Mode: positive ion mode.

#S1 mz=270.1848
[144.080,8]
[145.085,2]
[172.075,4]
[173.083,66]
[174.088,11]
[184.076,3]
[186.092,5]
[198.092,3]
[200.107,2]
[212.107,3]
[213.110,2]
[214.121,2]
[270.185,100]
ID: Likely formula C18H23NO ([M+H]+, ion C18H24NO+). Estimated probability 0.96. Retention time: 9.7 min.
Peak formulas, by exact mass: 144.080 = C10H10N+; 172.075 = C11H10NO+ (loss of C7H14); 173.083 = C11H11NO+•; 184.076 = C12H10NO+ (loss of C6H14); 186.092 = C12H12NO+ (loss of C6H12); 198.092 = C13H12NO+ (loss of C5H12); 212.107 = C14H14NO+ (loss of C4H10); 270.185 = C18H24NO+ (precursor)
Chance of each structure for C18H23NO [M+H]+: 3-methyl-2-[(E)-oct-2-enyl]-1H-quinolin-4-one, CCCCCC=CCc1[nH]c2ccccc2c(=O)c1C (0.30); 2-methyl-3-[(E)-oct-1-enyl]-1H-quinolin-4-one, CCCCCCC=Cc1c(C)[nH]c2ccccc2c1=O (0.09); 2-(2-methylbutan-2-yl)-2,3,4,10-tetrahydro-1H-acridin-9-one, CCC(C)(C)C1CCc2[nH]c3ccccc3c(=O)c2C1 (0.03); other (0.58)

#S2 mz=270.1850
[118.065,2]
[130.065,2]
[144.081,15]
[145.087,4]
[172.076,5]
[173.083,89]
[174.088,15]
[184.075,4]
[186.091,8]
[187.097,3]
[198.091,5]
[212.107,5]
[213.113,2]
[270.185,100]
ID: Likely formula C18H23NO ([M+H]+, ion C18H24NO+). Estimated probability 0.96. Retention time: 9.7 min.
Peak formulas, by exact mass: 144.081 = C10H10N+; 172.076 = C11H10NO+ (loss of C7H14); 173.083 = C11H11NO+•; 184.075 = C12H10NO+ (loss of C6H14); 186.091 = C12H12NO+ (loss of C6H12); 198.091 = C13H12NO+ (loss of C5H12); 212.107 = C14H14NO+ (loss of C4H10); 270.185 = C18H24NO+ (precursor)
Chance of each structure for C18H23NO [M+H]+: 3-methyl-2-[(E)-oct-2-enyl]-1H-quinolin-4-one, CCCCCC=CCc1[nH]c2ccccc2c(=O)c1C (0.30); 2-methyl-3-[(E)-oct-1-enyl]-1H-quinolin-4-one, CCCCCCC=Cc1c(C)[nH]c2ccccc2c1=O (0.09); 2-(2-methylbutan-2-yl)-2,3,4,10-tetrahydro-1H-acridin-9-one, CCC(C)(C)C1CCc2[nH]c3ccccc3c(=O)c2C1 (0.03); other (0.58)

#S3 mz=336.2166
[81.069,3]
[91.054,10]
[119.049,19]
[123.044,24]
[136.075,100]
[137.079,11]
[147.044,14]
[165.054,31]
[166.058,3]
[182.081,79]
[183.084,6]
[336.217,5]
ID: Putatively C10:0 N-Acyl Tyrosine (C19H29NO4, [M+H]+): CCCCCCCCCC(=O)NC(Cc1ccc(O)cc1)C(=O)O No standard was run, so an isomer is possible. Retention time: 9.7 min.
Peak formulas, by exact mass: 81.069 = C6H9+; 91.054 = C7H7+ benzyl/tropylium; 119.049 = C8H7O+; 123.044 = C7H7O2+; 136.075 = C8H10NO+ tyrosine immonium; 147.044 = C9H7O2+; 165.054 = C9H9O3+ from *C(Cc1ccc(O)cc1)C(=O)O; 182.081 = C9H12NO3+ from *NC(Cc1ccc(O)cc1)C(=O)O; 336.217 = C19H30NO4+ (precursor)

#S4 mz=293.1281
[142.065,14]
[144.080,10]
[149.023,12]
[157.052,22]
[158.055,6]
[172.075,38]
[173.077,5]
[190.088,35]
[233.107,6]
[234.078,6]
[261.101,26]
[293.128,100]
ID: Likely formula C18H16N2O2 ([M+H]+, ion C18H17N2O2+). Estimated probability 0.93. Retention time: 9.7 min.
Peak formulas, by exact mass: 142.065 = C10H8N+; 144.080 = C10H10N+; 157.052 = C10H7NO+•; 172.075 = C11H10NO+; 233.107 = C16H13N2+ (loss of C2H4O2); 234.078 = C15H10N2O+•; 293.128 = C18H17N2O2+ (precursor)

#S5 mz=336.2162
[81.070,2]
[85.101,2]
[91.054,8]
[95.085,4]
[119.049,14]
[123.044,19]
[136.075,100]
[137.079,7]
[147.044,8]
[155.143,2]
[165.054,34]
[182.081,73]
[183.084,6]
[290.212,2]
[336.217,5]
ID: C10:0 N-Acyl Tyrosine, C19H29NO4, [M+H]+, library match (level 2). SMILES CCCCCCCCCC(=O)NC(Cc1ccc(O)cc1)C(=O)O. Retention time: 9.7 min.
Peak formulas, by exact mass: 81.070 = C6H9+; 85.101 = C6H13+ from *CCCCCC; 91.054 = C7H7+ benzyl/tropylium; 95.085 = C7H11+; 119.049 = C8H7O+; 123.044 = C7H7O2+; 136.075 = C8H10NO+ tyrosine immonium; 147.044 = C9H7O2+; 155.143 = C10H19O+ from *C(=O)CCCCCCCCC; 165.054 = C9H9O3+ from *C(Cc1ccc(O)cc1)C(=O)O; 182.081 = C9H12NO3+ from *NC(Cc1ccc(O)cc1)C(=O)O; 290.212 = C18H28NO2+ (loss of CH2O2); 336.217 = C19H30NO4+ (precursor)

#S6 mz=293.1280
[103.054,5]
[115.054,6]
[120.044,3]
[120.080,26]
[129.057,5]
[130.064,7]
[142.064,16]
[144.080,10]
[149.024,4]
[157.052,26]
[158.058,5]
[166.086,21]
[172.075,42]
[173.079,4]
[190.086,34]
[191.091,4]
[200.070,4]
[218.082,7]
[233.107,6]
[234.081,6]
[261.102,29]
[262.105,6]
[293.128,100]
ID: Likely formula C18H16N2O2 ([M+H]+, ion C18H17N2O2+). Estimated probability 0.97. Retention time: 9.7 min.
Peak formulas, by exact mass: 103.054 = C8H7+; 115.054 = C9H7+; 120.044 = C7H6NO+; 120.080 = C8H10N+; 129.057 = C9H7N+•; 130.064 = C9H8N+; 142.064 = C10H8N+; 144.080 = C10H10N+; 157.052 = C10H7NO+•; 166.086 = C9H12NO2+; 172.075 = C11H10NO+; 190.086 = C11H12NO2+; 200.070 = C12H10NO2+ (loss of C6H7N); 233.107 = C16H13N2+ (loss of C2H4O2); 261.102 = C17H13N2O+ (loss of CH4O); 293.128 = C18H17N2O2+ (precursor)

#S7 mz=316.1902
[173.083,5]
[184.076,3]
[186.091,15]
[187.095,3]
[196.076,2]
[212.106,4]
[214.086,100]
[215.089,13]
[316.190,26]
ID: Likely formula C19H25NO3 ([M+H]+, ion C19H26NO3+). Estimated probability 0.77. Retention time: 9.8 min.
Peak formulas, by exact mass: 186.091 = C12H12NO+; 214.086 = C13H12NO2+; 316.190 = C19H26NO3+ (precursor)

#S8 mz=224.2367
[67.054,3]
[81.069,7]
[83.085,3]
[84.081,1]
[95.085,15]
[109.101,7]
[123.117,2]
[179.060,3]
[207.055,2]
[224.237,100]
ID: Ion formula C15H30N+; adduct and structure open. Estimated probability 1.00. Retention time: 9.8 min.
Peak formulas, by exact mass: 67.054 = C5H7+; 81.069 = C6H9+; 83.085 = C6H11+; 84.081 = C5H10N+; 95.085 = C7H11+; 109.101 = C8H13+; 123.117 = C9H15+; 224.237 = C15H30N+ (precursor)

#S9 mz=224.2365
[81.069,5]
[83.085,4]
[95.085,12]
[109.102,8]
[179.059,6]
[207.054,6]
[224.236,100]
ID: Ion formula C15H30N+; adduct and structure open. Estimated probability 0.99. Retention time: 9.8 min.
Peak formulas, by exact mass: 81.069 = C6H9+; 83.085 = C6H11+; 95.085 = C7H11+; 109.102 = C8H13+; 224.236 = C15H30N+ (precursor)

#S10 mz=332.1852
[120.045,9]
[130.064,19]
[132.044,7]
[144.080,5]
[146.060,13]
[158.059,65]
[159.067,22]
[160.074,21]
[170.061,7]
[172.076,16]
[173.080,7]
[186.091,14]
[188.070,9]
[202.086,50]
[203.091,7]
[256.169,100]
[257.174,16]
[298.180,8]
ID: Formula only (level 4): ion C19H26NO4+; adduct uncertain. Retention time: 10.1 min.
Peak formulas, by exact mass: 120.045 = C7H6NO+; 130.064 = C9H8N+; 132.044 = C8H6NO+; 144.080 = C10H10N+; 146.060 = C9H8NO+; 158.059 = C10H8NO+; 159.067 = C10H9NO+•; 170.061 = C11H8NO+; 172.076 = C11H10NO+; 186.091 = C12H12NO+; 188.070 = C11H10NO2+; 202.086 = C12H12NO2+; 256.169 = C17H22NO+ (loss of C2H4O3)

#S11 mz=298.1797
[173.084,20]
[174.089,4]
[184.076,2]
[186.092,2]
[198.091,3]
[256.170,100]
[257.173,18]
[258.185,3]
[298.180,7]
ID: Likely formula C19H23NO2 ([M+H]+, ion C19H24NO2+). Estimated probability 0.87. Retention time: 10.2 min.
Peak formulas, by exact mass: 173.084 = C11H11NO+•; 256.170 = C17H22NO+ (loss of C2H2O); 298.180 = C19H24NO2+ (precursor)
Chance of each structure for C19H23NO2 [M+H]+: CCCCCC=Cc1nc2ccccc2c(OC(C)=O)c1C (in silico) (0.13); other (0.87)

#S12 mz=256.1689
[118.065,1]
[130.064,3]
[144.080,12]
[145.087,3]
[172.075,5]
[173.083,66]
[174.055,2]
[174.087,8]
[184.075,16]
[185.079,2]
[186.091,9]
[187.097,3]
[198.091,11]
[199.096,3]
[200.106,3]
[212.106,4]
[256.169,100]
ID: Ion formula C17H22NO+; adduct and structure open. Likely class: Quinolines and derivatives. Estimated probability 1.00. Retention time: 10.3 min.
Peak formulas, by exact mass: 130.064 = C9H8N+; 144.080 = C10H10N+; 172.075 = C11H10NO+ (loss of C6H12); 173.083 = C11H11NO+•; 184.075 = C12H10NO+ (loss of C5H12); 186.091 = C12H12NO+ (loss of C5H10); 198.091 = C13H12NO+ (loss of C4H10); 200.106 = C13H14NO+ (loss of C4H8); 212.106 = C14H14NO+ (loss of C3H8); 256.169 = C17H22NO+ (precursor)

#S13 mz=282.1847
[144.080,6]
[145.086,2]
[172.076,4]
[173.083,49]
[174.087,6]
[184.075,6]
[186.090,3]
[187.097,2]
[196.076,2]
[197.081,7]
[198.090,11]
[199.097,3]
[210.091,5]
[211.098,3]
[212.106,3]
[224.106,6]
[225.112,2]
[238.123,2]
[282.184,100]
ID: Likely formula C19H23NO ([M+H]+, ion C19H24NO+). Estimated probability 0.94. Retention time: 10.3 min.
Peak formulas, by exact mass: 144.080 = C10H10N+; 172.076 = C11H10NO+; 173.083 = C11H11NO+•; 184.075 = C12H10NO+ (loss of C7H14); 196.076 = C13H10NO+ (loss of C6H14); 198.090 = C13H12NO+ (loss of C6H12); 210.091 = C14H12NO+ (loss of C5H12); 212.106 = C14H14NO+ (loss of C5H10); 224.106 = C15H14NO+ (loss of C4H10); 238.123 = C16H16NO+ (loss of C3H8); 282.184 = C19H24NO+ (precursor)
Chance of each structure: CCCCC=CC=CCc1[nH]c2ccccc2c(=O)c1C as [M+H]+ (in silico) (0.16); 1-hydroxy-3-methyl-2-[(E)-non-2-enyl]quinolin-4-one, CCCCCCC=CCc1c(C)c(=O)c2ccccc2n1O as [M+H-H2O]+ (0.04); other (0.80)

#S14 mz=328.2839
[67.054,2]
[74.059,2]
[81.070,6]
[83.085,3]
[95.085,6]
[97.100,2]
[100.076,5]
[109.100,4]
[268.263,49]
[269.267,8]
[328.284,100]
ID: Ion formula C19H38NO3+; adduct and structure open. Estimated probability 1.00. Retention time: 10.3 min.
Peak formulas, by exact mass: 67.054 = C5H7+; 81.070 = C6H9+; 83.085 = C6H11+; 95.085 = C7H11+; 100.076 = C5H10NO+; 109.100 = C8H13+; 268.263 = C17H34NO+ (loss of C2H4O2); 328.284 = C19H38NO3+ (precursor)

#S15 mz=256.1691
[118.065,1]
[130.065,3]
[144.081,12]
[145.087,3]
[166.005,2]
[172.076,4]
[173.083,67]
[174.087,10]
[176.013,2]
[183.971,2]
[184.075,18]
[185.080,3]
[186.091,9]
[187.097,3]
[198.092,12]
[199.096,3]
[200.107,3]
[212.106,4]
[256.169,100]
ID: Ion formula C17H22NO+; adduct and structure open. Estimated probability 1.00. Retention time: 10.3 min.
Peak formulas, by exact mass: 130.065 = C9H8N+; 144.081 = C10H10N+; 172.076 = C11H10NO+ (loss of C6H12); 173.083 = C11H11NO+•; 184.075 = C12H10NO+ (loss of C5H12); 186.091 = C12H12NO+ (loss of C5H10); 198.092 = C13H12NO+ (loss of C4H10); 212.106 = C14H14NO+ (loss of C3H8); 256.169 = C17H22NO+ (precursor)

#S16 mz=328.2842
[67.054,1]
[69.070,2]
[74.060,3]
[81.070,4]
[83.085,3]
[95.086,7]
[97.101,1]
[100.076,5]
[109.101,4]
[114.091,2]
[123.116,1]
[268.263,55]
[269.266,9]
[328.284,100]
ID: Ion formula C19H38NO3+; adduct and structure open. Estimated probability 1.00. Retention time: 10.3 min.
Peak formulas, by exact mass: 74.060 = C3H8NO+; 81.070 = C6H9+; 83.085 = C6H11+; 95.086 = C7H11+; 100.076 = C5H10NO+; 109.101 = C8H13+; 268.263 = C17H34NO+ (loss of C2H4O2); 328.284 = C19H38NO3+ (precursor)

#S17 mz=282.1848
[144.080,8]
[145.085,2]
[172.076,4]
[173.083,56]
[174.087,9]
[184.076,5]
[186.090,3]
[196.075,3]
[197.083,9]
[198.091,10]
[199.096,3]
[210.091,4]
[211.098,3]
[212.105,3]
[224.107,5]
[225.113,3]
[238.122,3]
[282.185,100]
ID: Likely formula C19H23NO ([M+H]+, ion C19H24NO+). Estimated probability 0.94. Retention time: 10.3 min.
Peak formulas, by exact mass: 144.080 = C10H10N+; 172.076 = C11H10NO+; 173.083 = C11H11NO+•; 184.076 = C12H10NO+ (loss of C7H14); 196.075 = C13H10NO+ (loss of C6H14); 197.083 = C13H11NO+•; 198.091 = C13H12NO+ (loss of C6H12); 210.091 = C14H12NO+ (loss of C5H12); 224.107 = C15H14NO+ (loss of C4H10); 238.122 = C16H16NO+ (loss of C3H8); 282.185 = C19H24NO+ (precursor)
Chance of each structure: CCCCC=CC=CCc1[nH]c2ccccc2c(=O)c1C as [M+H]+ (in silico) (0.16); 1-hydroxy-3-methyl-2-[(E)-non-2-enyl]quinolin-4-one, CCCCCCC=CCc1c(C)c(=O)c2ccccc2n1O as [M+H-H2O]+ (0.04); other (0.80)

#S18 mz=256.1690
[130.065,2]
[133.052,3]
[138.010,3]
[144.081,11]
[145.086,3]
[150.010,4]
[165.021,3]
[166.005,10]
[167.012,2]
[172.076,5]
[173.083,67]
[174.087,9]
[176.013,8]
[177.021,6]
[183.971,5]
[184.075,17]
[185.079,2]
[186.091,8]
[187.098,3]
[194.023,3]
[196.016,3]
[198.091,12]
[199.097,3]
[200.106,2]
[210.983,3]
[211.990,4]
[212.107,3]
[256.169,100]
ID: Ion formula C17H22NO+; adduct and structure open. Likely class: Quinolines and derivatives. Estimated probability 1.00. Retention time: 10.3 min.
Peak formulas, by exact mass: 144.081 = C10H10N+; 172.076 = C11H10NO+ (loss of C6H12); 173.083 = C11H11NO+•; 184.075 = C12H10NO+ (loss of C5H12); 186.091 = C12H12NO+ (loss of C5H10); 198.091 = C13H12NO+ (loss of C4H10); 212.107 = C14H14NO+ (loss of C3H8); 256.169 = C17H22NO+ (precursor)

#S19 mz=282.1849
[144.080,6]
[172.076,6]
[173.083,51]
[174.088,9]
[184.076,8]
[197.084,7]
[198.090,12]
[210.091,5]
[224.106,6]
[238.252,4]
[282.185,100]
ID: Likely formula C19H23NO ([M+H]+, ion C19H24NO+). Estimated probability 0.91. Retention time: 10.3 min.
Peak formulas, by exact mass: 144.080 = C10H10N+; 172.076 = C11H10NO+; 173.083 = C11H11NO+•; 184.076 = C12H10NO+ (loss of C7H14); 197.084 = C13H11NO+•; 210.091 = C14H12NO+ (loss of C5H12); 224.106 = C15H14NO+ (loss of C4H10); 282.185 = C19H24NO+ (precursor)
Chance of each structure: CCCCC=CC=CCc1[nH]c2ccccc2c(=O)c1C as [M+H]+ (in silico) (0.16); 1-hydroxy-3-methyl-2-[(E)-non-2-enyl]quinolin-4-one, CCCCCCC=CCc1c(C)c(=O)c2ccccc2n1O as [M+H-H2O]+ (0.04); other (0.80)

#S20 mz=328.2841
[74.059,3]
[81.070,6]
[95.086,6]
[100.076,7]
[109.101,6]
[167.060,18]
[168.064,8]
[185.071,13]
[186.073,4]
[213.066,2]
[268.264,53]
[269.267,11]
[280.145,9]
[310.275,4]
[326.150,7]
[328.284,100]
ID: Ion formula C19H38NO3+; adduct and structure open. Estimated probability 0.95. Retention time: 10.4 min.
Peak formulas, by exact mass: 74.059 = C3H8NO+; 81.070 = C6H9+; 95.086 = C7H11+; 100.076 = C5H10NO+; 109.101 = C8H13+; 268.264 = C17H34NO+ (loss of C2H4O2); 310.275 = C19H36NO2+ (loss of H2O); 328.284 = C19H38NO3+ (precursor)

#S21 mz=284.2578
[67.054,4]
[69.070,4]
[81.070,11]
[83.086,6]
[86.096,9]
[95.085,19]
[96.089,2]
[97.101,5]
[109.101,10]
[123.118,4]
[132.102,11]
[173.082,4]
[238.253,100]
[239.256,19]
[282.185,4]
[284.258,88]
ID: Likely formula C17H33NO2 ([M+H]+, ion C17H34NO2+). Estimated probability 0.94. Retention time: 10.4 min.
Peak formulas, by exact mass: 81.070 = C6H9+; 83.086 = C6H11+; 86.096 = C5H12N+; 95.085 = C7H11+; 97.101 = C7H13+; 109.101 = C8H13+; 123.118 = C9H15+; 132.102 = C6H14NO2+; 238.253 = C16H32N+ (loss of CH2O2); 284.258 = C17H34NO2+ (precursor)
Chance of each structure for C17H33NO2 [M+H]+: CCCCCCCCCCCC1CCCC(C(=O)O)N1 (in silico) (0.09); CCCCCCC=CCCCCCCCC(N)C(=O)O (in silico) (0.08); 5-dodecylpyrrolidine-2-carboxylic acid, CCCCCCCCCCCCC1CCC(C(=O)O)N1 (0.08); other (0.75)

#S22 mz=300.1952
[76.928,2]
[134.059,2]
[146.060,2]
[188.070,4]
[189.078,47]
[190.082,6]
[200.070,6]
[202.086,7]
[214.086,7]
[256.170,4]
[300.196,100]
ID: Likely formula C19H25NO2 ([M+H]+, ion C19H26NO2+). Estimated probability 0.98. Retention time: 10.4 min.
Peak formulas, by exact mass: 134.059 = C8H8NO+; 146.060 = C9H8NO+; 188.070 = C11H10NO2+; 189.078 = C11H11NO2+•; 200.070 = C12H10NO2+; 202.086 = C12H12NO2+ (loss of C7H14); 214.086 = C13H12NO2+ (loss of C6H14); 256.170 = C17H22NO+ (loss of C2H4O); 300.196 = C19H26NO2+ (precursor)
Chance of each structure for C19H25NO2 [M+H]+: 1-hydroxy-3-methyl-2-[(E)-non-2-enyl]quinolin-4-one, CCCCCCC=CCc1c(C)c(=O)c2ccccc2n1O (0.30); CCCCCCC=CCc1[nH]c2cccc(O)c2c(=O)c1C (in silico) (0.06); other (0.64)

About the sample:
Species: Burkholderia
MS platform: impact
Sample metadata: extract: ethyl acetate; medium: LB; time: 48 h
Project: Burkholderia trimethoprim LB
Keywords: Burkholderia, Trimethoprim
